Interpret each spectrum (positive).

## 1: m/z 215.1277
> 79.0548	5 (C6H7+)
> 81.0705	6 (C6H9+)
> 85.0653	3
> 91.0547	3
> 93.0703	4 (C7H9+)
> 95.0497	3
> 95.0860	19 (C7H11+)
> 97.0653	46 (C6H9O+)
> 99.0445	11 (C5H7O2+)
> 101.0601	2
> 105.0702	5 (C8H9+)
> 107.0859	2
> 109.0651	3
> 109.1015	18 (C8H13+)
> 111.0807	2
> 113.0600	4
> 119.0858	11 (C9H11+ (C2H8O4 lost))
> 121.1014	40
> 123.0806	100
> 123.1165	2
> 125.0598	5 (C7H9O2+ (C4H10O2 lost))
> 133.1013	3
> 137.0961	25 (C9H13O+ (C2H6O3 lost))
> 139.1117	2
> 141.0910	3
> 151.1118	2
> 155.1067	7 (C9H15O2+ (C2H4O2 lost))
> 161.1326	2
> 165.0910	11 (C10H13O2+ (CH6O2 lost))
> 169.1222	5 (C10H17O2+ (CH2O2 lost))
> 179.1068	3
> 179.1432	2
> 183.1015	3
> 197.1171	5 (C11H17O3+ (H2O lost))
> 201.1120	2
> 215.1274	16 (C11H19O4+ (precursor))
Call: Ion C11H19O4+, likely [M+H]+ of C11H18O4; structure open. (p = 0.73). RT = 6.6 min.
Possible structures for C11H18O4 [M+H]+ (probability): COC1OC2(C)CC3CCCCC31OO2 (0.23); COC(=O)CC1CC2(CCCCC2)OO1 (in silico) (0.03); not listed (0.74)

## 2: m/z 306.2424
> 79.0547	1 (C6H7+)
> 81.0704	9 (C6H9+)
> 82.0292	1
> 83.0860	3 (C6H11+)
> 84.0449	3 (C4H6NO+)
> 88.0398	1 (C3H6NO2+)
> 91.0546	1 (C7H7+)
> 93.0703	5 (C7H9+)
> 95.0859	15 (C7H11+)
> 97.1015	1 (C7H13+)
> 98.0968	2 (C6H12N+)
> 100.0396	2 (C4H6NO2+)
> 102.0553	9 (C4H8NO2+)
> 105.0701	1 (C8H9+)
> 107.0858	8 (C8H11+)
> 109.1014	14 (C8H13+)
> 119.0856	2 (C9H11+)
> 121.1013	6
> 123.1169	8 (C9H15+)
> 133.1012	1
> 135.1167	6 (C10H15+)
> 137.1323	1 (C10H17+)
> 142.0862	1 (C7H12NO2+)
> 147.1166	1 (C11H15+)
> 149.1324	4 (C11H17+)
> 161.1323	1 (C12H17+)
> 163.1479	18 (C12H19+)
> 168.1018	1 (C9H14NO2+)
> 170.1173	9 (C9H16NO2+)
> 181.1585	4 (C12H21O+)
> 184.1331	1 (C10H18NO2+)
> 246.2213	5 (C17H28N+ (C2H4O2 lost))
> 262.2526	3 (C18H32N+ (CO2 lost))
> 264.2318	6
> 288.2314	1
> 306.2423	100 (C19H32NO2+ (precursor))
Call: The ion is C19H32NO2+. (p = 0.99). RT = 6.6 min

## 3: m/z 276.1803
> 79.0548	6 (C6H7+)
> 81.0704	14
> 83.0497	5 (C5H7O+)
> 85.0289	3
> 85.0653	14 (C5H9O+)
> 93.0703	4 (C7H9+)
> 95.0859	5 (C7H11+)
> 97.0651	4 (C6H9O+)
> 99.0808	3
> 107.0859	5 (C8H11+)
> 111.0443	37 (C6H7O2+)
> 113.0600	3 (C6H9O2+)
> 115.0756	3
> 121.0649	3 (C8H9O+)
> 121.1013	7
> 123.1170	8 (C9H15+)
> 125.0598	16 (C7H9O2+)
> 135.1168	13 (C10H15+)
> 143.0702	3
> 145.1012	13 (C11H13+)
> 149.1324	6 (C11H17+)
> 159.1167	9 (C12H15+)
> 163.1117	44 (C11H15O+)
> 167.1430	20 (C11H19O+)
> 169.1010	4
> 177.1273	12 (C12H17O+ (CH9NO4 lost))
> 181.1222	10 (C11H17O2+ (C2H9NO3 lost))
> 187.1116	7 (C13H15O+ (H11NO4 lost))
> 191.1066	9 (C12H15O2+ (CH11NO3 lost))
> 195.1379	44 (C12H19O2+ (CH7NO3 lost))
> 205.1223	21 (C13H17O2+ (H9NO3 lost))
> 209.1172	24 (C12H17O3+ (CH9NO2 lost))
> 223.1327	44 (C13H19O3+ (2 H2O + NH3 lost))
> 227.1274	5 (C12H19O4+ (CH7NO lost))
> 241.1432	100 (C13H21O4+ (H2O + NH3 lost))
> 259.1545	3
Call: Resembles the [M+NH4]+ spectrum of 4-Oxododecanedioic acid (O=C(O)CCCCCCCC(=O)CCC(=O)O, m/z 262.1649); the precursor differs by +CH2. Likely C13H22O5, observed as [M+NH4]+. The formula is firmer than the structure. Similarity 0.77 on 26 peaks. RT = 6.6 min

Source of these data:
Source given for the study: environmental samples
MS platform: Q Exactive
Study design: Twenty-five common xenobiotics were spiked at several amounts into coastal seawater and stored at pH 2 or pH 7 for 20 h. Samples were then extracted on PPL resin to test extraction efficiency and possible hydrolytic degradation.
Setting: coastal seawater pier
Dose: 100 ng
Storage ph: 2
Time: 20 h
Material: seawater extracted on PPL resin
Treatment: xenobiotic mix spike
Dataset: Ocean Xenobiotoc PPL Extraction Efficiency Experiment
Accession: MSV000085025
